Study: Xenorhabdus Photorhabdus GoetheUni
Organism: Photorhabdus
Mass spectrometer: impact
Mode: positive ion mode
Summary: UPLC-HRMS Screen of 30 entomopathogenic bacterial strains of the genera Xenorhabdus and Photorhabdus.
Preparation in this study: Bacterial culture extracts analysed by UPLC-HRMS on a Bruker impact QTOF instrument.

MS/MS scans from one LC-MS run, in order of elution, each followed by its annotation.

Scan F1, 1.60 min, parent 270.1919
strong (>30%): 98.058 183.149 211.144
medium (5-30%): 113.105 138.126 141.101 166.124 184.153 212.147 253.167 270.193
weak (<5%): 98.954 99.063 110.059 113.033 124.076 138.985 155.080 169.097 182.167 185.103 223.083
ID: Ion C12H24N5O2+, likely [M+H]+ of C12H23N5O2; structure open.
Ranked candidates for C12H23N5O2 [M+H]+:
cyclo(L-Leu-Arg), CC(C)CC1NC(=O)C(CCCNC(=N)N)NC1=O 0.44
CCC(C)C1NC(=O)C(CCCNC(=N)N)NC1=O (in silico) 0.07
not listed 0.49
Assigned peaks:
98.058 C5H8NO+
113.105 C6H13N2+
138.126 C9H16N+
141.101 C7H13N2O+
183.149 C10H19N2O+
211.144 C11H19N2O2+
270.193 C12H24N5O2+ precursor

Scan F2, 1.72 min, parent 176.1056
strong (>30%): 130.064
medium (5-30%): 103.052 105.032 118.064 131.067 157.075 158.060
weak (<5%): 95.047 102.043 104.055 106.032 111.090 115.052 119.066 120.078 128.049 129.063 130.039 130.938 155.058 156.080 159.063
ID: Ion formula C11H14NO+; adduct and structure open.
Assigned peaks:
103.052 C8H7+
105.032 C7H5O+
118.064 C8H8N+
128.049 C9H6N+
130.064 C9H8N+

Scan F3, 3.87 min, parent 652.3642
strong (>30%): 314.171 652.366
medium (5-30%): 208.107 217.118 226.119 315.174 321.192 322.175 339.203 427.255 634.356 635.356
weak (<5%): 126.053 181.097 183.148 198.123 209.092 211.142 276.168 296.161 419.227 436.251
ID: Ion C30H50N7O9+, likely [M+H]+ of C30H49N7O9; structure open. Class: Polypeptides.
Ranked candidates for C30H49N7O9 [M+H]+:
CC(C)CC(NC(=O)C1CCCN1C(=O)C(N)CCC(N)=O)C(=O)N1CCCC1C(=O)N1CCCC1C(=O)NC(C(=O)O)C(C)O (in silico) 0.16
not listed 0.84
Assigned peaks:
208.107 C10H14N3O2+
634.356 C30H48N7O8+
652.366 C30H50N7O9+ precursor

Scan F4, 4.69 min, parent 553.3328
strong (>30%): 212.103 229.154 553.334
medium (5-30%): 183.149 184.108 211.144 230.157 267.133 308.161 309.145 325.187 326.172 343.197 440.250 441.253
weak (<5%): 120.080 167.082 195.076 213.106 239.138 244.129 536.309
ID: Ion C26H45N6O7+, likely [M+H]+ of C26H44N6O7; structure open.
Assigned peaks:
167.082 C8H11N2O2+
183.149 C10H19N2O+
195.076 C9H11N2O3+
308.161 C15H22N3O4+
309.145 C9H21N6O6+
325.187 C15H25N4O4+
536.309 C26H42N5O7+
553.334 C26H45N6O7+ precursor

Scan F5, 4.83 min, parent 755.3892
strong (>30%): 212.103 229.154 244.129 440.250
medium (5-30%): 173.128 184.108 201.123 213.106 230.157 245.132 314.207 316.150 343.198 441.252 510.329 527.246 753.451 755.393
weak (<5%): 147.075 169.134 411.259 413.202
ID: Ion C33H55N8O12+, likely [M+H]+ of C33H54N8O12; structure open.
Assigned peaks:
147.075 C5H11N2O3+
169.134 C9H17N2O+
173.128 C8H17N2O2+
201.123 C9H17N2O3+
755.393 C33H55N8O12+ precursor

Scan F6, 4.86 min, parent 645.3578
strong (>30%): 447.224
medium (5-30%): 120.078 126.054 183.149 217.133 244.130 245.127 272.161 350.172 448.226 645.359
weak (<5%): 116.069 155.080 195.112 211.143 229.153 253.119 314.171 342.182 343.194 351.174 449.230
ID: Ion C32H49N6O8+, likely [M+H]+ of C32H48N6O8; structure open.
Ranked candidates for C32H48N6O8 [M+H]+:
CC(C)C(N)C(=O)NC(C(=O)N1CCCC1C(=O)N1CCCC1C(=O)NC(Cc1ccccc1)C(=O)NC(CO)C(=O)O)C(C)C (in silico) 0.09
CCC(N)C(=O)NC(C(=O)N1CCCC1C(=O)N1CCCC1C(=O)NC(Cc1ccccc1)C(=O)NC(CO)C(=O)O)C(C)CC (in silico) 0.05
not listed 0.86
Assigned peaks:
120.078 C8H10N+
126.054 C6H8NO2+
183.149 C10H19N2O+
217.133 C13H17N2O+
244.130 C15H18NO2+
350.172 C22H24NO3+
447.224 C22H31N4O6+
645.359 C32H49N6O8+ precursor

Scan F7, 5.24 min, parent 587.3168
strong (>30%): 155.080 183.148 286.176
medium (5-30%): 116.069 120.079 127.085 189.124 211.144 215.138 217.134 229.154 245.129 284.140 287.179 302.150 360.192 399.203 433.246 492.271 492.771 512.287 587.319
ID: Ion C29H43N6O7+, likely [M+H]+ of C29H42N6O7; structure open.
Ranked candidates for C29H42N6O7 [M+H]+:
CC(C)CC(NC(=O)C1CCCN1C(=O)C(Cc1ccccc1)NC(=O)C1CCCN1C(=O)CN)C(=O)NCC(=O)O (in silico) 0.13
CCC(C)C(NC(=O)C1CCCN1C(=O)C(Cc1ccccc1)NC(=O)C1CCCN1C(=O)CN)C(=O)NCC(=O)O (in silico) 0.06
not listed 0.81
Assigned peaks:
116.069 C5H10NO2+
120.079 C8H10N+
127.085 C6H11N2O+
155.080 C7H11N2O2+
183.148 C10H19N2O+
215.138 C10H19N2O3+
217.134 C13H17N2O+
433.246 C27H33N2O3+
492.271 C25H38N3O7+
512.287 C27H38N5O5+
587.319 C29H43N6O7+ precursor

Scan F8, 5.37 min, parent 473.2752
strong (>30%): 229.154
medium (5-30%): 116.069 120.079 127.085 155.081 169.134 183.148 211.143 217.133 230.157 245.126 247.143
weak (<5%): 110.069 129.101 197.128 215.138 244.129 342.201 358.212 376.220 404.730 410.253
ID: Ion C25H37N4O5+, likely [M+H]+ of C25H36N4O5; structure open.
Ranked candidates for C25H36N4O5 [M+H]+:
CCC(C)C(NC(=O)C1CCCN1C(=O)C(Cc1ccccc1)NC(=O)C1CCCN1)C(=O)O (in silico) 0.11
CC(C)CC(NC(=O)C1CCCN1C(=O)C(Cc1ccccc1)NC(=O)C1CCCN1)C(=O)O (in silico) 0.06
not listed 0.83
Assigned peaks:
116.069 C5H10NO2+
120.079 C8H10N+
127.085 C6H11N2O+
129.101 C6H13N2O+
155.081 C7H11N2O2+
183.148 C10H19N2O+
211.143 C11H19N2O2+
215.138 C10H19N2O3+
217.133 C13H17N2O+
245.126 C14H17N2O2+
376.220 C20H30N3O4+

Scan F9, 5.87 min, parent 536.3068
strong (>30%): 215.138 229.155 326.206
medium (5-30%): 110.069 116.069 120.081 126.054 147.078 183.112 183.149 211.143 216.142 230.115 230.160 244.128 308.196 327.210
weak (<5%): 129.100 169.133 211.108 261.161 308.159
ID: Ion formula C26H42N5O7+; adduct and structure open.
Assigned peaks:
110.069 C5H8N3+
116.069 C5H10NO2+
120.081 C8H10N+
126.054 C6H8NO2+
129.100 C6H13N2O+
169.133 C9H17N2O+
183.112 C9H15N2O2+
183.149 C10H19N2O+
211.143 C11H19N2O2+
215.138 C10H19N2O3+
230.115 C14H16NO2+
244.128 C10H18N3O4+
261.161 C20H21+
308.159 C15H22N3O4+

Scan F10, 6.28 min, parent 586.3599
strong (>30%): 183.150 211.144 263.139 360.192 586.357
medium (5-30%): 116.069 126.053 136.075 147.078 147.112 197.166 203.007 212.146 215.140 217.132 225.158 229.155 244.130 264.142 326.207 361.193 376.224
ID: Ion C31H48N5O6+, likely [M+H]+ of C31H47N5O6; structure open.
Ranked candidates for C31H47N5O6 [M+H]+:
CC(C)CC(N)C(=O)N1CCCC1C(=O)NC(CC(C)C)C(=O)N1CCCC1C(=O)NC(Cc1ccccc1)C(=O)O 0.10
CCC(C)C(NC(=O)C1CCCN1C(=O)C(N)CC(C)C)C(=O)N1CCCC1C(=O)NC(Cc1ccccc1)C(=O)O (in silico) 0.03
not listed 0.87
Assigned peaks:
116.069 C5H10NO2+
126.053 C6H8NO2+
136.075 C8H10NO+
147.112 C6H15N2O2+
183.150 C10H19N2O+
215.140 C15H19O+
217.132 C13H17N2O+
225.158 C12H21N2O2+
244.130 C15H18NO2+
360.192 C19H26N3O4+
376.224 C25H30NO2+
586.357 C31H48N5O6+ precursor

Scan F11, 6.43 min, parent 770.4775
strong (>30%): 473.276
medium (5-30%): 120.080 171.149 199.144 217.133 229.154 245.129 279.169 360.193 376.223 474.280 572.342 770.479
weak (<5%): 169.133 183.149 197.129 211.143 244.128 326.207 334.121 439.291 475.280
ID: Ion C40H64N7O8+, likely [M+H]+ of C40H63N7O8; structure open. Class: Polypeptides.
Ranked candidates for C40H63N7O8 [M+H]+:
CC(C)CC(NC(=O)C(Cc1ccccc1)NC(=O)C1CCCN1C(=O)C1CCCN1C(=O)C(NC(=O)C(NC(=O)C(N)C(C)C)C(C)C)C(C)C)C(=O)O (in silico) 0.15
not listed 0.85
Assigned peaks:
120.080 C8H10N+
171.149 C9H19N2O+
199.144 C10H19N2O2+
217.133 C13H17N2O+
229.154 C11H21N2O3+
245.129 C19H17+
572.342 C30H46N5O6+
770.479 C40H64N7O8+ precursor

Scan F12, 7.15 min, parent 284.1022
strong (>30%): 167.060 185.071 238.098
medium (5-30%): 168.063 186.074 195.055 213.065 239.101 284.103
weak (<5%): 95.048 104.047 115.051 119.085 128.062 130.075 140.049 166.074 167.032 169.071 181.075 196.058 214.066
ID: Ion C15H14N3O3+, likely [M+H]+ of C15H13N3O3; structure open.
Assigned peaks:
140.049 C10H6N+
167.060 C11H7N2+
185.071 C11H9N2O+
195.055 C12H7N2O+
213.065 C12H9N2O2+
238.098 C14H12N3O+
284.103 C15H14N3O3+ precursor

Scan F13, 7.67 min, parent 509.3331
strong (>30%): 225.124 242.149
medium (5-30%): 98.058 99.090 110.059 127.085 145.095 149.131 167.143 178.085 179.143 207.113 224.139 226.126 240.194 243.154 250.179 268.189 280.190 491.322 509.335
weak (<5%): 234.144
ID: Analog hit: *N=C(C(=O)NC1CC(O)CCNC(=O)C=CC(C)NC1=O)C(C)O with * = one 12:1 acyl chain | [M+H]+ | delta -12.0000 | -C. 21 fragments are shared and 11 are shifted. That gives C26H44N4O6 ([M+H]+). The formula is firmer than the structure.
Assigned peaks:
99.090 C5H11N2+
110.059 C6H8NO+
127.085 C6H11N2O+
145.095 C6H13N2O2+
149.131 C11H17+
167.143 C11H19O+
178.085 C10H12NO2+
179.143 C12H19O+
240.194 C14H26NO2+
250.179 C15H24NO2+
268.189 C15H26NO3+
280.190 C16H26NO3+
491.322 C26H43N4O5+

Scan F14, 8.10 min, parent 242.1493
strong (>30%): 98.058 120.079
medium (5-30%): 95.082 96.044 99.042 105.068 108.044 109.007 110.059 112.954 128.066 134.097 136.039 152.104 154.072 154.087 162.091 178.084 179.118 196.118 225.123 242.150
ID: Level 4: C11H19N3O3 | [M+H]+.
Assigned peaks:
96.044 C5H6NO+
98.058 C5H8NO+
99.042 C5H7O2+
105.068 C8H9+
108.044 C6H6NO+
110.059 C6H8NO+
120.079 C8H10N+
134.097 C9H12N+
152.104 C9H14NO+
162.091 C10H12NO+
178.084 C10H12NO2+
225.123 C11H17N2O3+
242.150 C11H20N3O3+ precursor

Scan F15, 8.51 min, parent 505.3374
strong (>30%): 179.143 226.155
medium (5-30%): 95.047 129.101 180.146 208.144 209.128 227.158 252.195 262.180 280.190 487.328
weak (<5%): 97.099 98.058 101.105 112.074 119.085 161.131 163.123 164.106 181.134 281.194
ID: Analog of *N=C(C(=O)NC1CC(O)CCNC(=O)C=CC(C)NC1=O)C(C)O with * = one 12:1 acyl chain; mass difference -15.9949, -O. 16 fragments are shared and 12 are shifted. Likely C27H44N4O5, observed as [M+H]+. Suggests one oxygen fewer (a deoxy form). The link is tentative.
Assigned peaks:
97.099 C7H13+
98.058 C5H8NO+
119.085 C9H11+
129.101 C6H13N2O+
161.131 C12H17+
179.143 C12H19O+
252.195 C15H26NO2+
262.180 C16H24NO2+
280.190 C16H26NO3+
487.328 C27H43N4O4+

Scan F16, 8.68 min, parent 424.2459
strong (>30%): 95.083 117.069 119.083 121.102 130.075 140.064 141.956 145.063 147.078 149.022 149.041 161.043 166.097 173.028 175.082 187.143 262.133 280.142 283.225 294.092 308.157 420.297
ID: Lipid: LPE 14:1 (C19H38NO7P, [M+H]+).
Assigned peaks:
95.083 C7H11+
117.069 C9H9+
119.083 C9H11+
145.063 C10H9O+
147.078 C10H11O+
149.022 C8H5O3+
283.225 C17H31O3+
308.157 C13H27NO5P+

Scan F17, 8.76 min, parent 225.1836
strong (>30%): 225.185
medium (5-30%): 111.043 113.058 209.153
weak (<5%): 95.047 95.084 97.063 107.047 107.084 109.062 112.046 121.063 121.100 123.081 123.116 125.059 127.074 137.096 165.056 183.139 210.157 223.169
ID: Ion C14H25O2+, likely [M+H]+ of C14H24O2; structure open.
Assigned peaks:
95.047 C6H7O+
95.084 C7H11+
97.063 C6H9O+
107.047 C7H7O+
107.084 C8H11+
109.062 C7H9O+
111.043 C6H7O2+
113.058 C6H9O2+
121.063 C8H9O+
121.100 C9H13+
123.081 C8H11O+
123.116 C9H15+
125.059 C7H9O2+
127.074 C7H11O2+
137.096 C9H13O+
209.153 C13H21O2+
225.185 C14H25O2+ precursor

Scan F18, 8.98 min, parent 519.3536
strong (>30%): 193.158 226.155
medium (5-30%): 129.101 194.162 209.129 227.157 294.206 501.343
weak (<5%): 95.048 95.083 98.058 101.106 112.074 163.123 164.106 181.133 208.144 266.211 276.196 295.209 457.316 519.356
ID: Ion C28H47N4O5+, likely [M+H]+ of C28H46N4O5; structure open. Class: Carboxylic acids and derivatives.
Ranked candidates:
CC(C)CCCCCC=CC=CC(=O)NC(C(=O)NC1CCCCNC(=O)C=CC(C)NC1=O)C(C)O as [M+H]+ 0.43
CC(C)CCCCCC=CC=CC(=O)NC(C(=O)NC1CC(O)CCNC(=O)CCC(C)NC1=O)C(C)O as [M+H-H2O]+ 0.06
not listed 0.51
Assigned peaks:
112.074 C6H10NO+
129.101 C6H13N2O+
193.158 C13H21O+
266.211 C16H28NO2+
276.196 C17H26NO2+
294.206 C17H28NO3+
501.343 C28H45N4O4+

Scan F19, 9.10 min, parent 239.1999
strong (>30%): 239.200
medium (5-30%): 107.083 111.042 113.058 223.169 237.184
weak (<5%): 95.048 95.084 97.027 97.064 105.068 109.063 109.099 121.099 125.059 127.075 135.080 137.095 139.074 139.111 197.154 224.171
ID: Ion C15H27O2+, likely [M+H]+ of C15H26O2; structure open.
Assigned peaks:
95.048 C6H7O+
95.084 C7H11+
97.027 C5H5O2+
97.064 C6H9O+
105.068 C8H9+
107.083 C8H11+
109.063 C7H9O+
109.099 C8H13+
111.042 C6H7O2+
113.058 C6H9O2+
121.099 C9H13+
125.059 C7H9O2+
127.075 C7H11O2+
137.095 C9H13O+
139.074 C8H11O2+
139.111 C9H15O+
197.154 C12H21O2+
223.169 C14H23O2+
239.200 C15H27O2+ precursor

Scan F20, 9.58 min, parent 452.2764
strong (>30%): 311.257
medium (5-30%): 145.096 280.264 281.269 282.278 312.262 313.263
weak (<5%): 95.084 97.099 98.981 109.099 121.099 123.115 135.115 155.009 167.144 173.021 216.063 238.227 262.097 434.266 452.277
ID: Level 3: LPE 16:1 | C21H42NO7P | [M+H]+.
Assigned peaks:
97.099 C7H13+
123.115 C9H15+
155.009 C3H8O5P+
280.264 C18H34NO+
282.278 C18H36NO+
311.257 C19H35O3+
452.277 C21H43NO7P+ precursor

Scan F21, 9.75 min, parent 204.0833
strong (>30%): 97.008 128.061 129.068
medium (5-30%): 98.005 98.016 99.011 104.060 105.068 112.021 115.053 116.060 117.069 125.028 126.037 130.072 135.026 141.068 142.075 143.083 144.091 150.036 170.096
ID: Ion formula probably C12H14NS+.
Assigned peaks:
97.008 C5H5S+
98.005 C4H4NS+
105.068 C8H9+
112.021 C5H6NS+
115.053 C9H7+
117.069 C9H9+
126.037 C6H8NS+
129.068 C10H9+
135.026 C8H7S+
141.068 C11H9+
143.083 C11H11+
150.036 C8H8NS+
170.096 C12H12N+

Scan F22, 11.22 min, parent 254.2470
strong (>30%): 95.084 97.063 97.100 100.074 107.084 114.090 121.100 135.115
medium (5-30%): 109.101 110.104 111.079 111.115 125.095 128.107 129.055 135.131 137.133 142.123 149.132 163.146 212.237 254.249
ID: Ion formula C16H32NO+; adduct and structure open.
Assigned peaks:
95.084 C7H11+
97.063 C6H9O+
97.100 C7H13+
100.074 C5H10NO+
107.084 C8H11+
109.101 C8H13+
111.079 C7H11O+
111.115 C8H15+
114.090 C6H12NO+
121.100 C9H13+
125.095 C8H13O+
128.107 C7H14NO+
135.115 C10H15+
142.123 C8H16NO+
212.237 C14H30N+

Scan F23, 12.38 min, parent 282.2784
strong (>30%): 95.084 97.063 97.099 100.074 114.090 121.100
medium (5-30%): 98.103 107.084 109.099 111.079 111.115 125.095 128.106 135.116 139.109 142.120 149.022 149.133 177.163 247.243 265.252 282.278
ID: C18H35NO, [M+H]+: FA 18:1 amide or an isomer (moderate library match). The chain is known only by its carbons and double bonds.
Assigned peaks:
95.084 C7H11+
97.063 C6H9O+
97.099 C7H13+
100.074 C5H10NO+
107.084 C8H11+
109.099 C8H13+
111.079 C7H11O+
111.115 C8H15+
114.090 C6H12NO+
121.100 C9H13+
125.095 C8H13O+
128.106 C7H14NO+
135.116 C10H15+
139.109 C9H15O+
142.120 C8H16NO+
149.133 C11H17+
265.252 C18H33O+
282.278 C18H36NO+ precursor
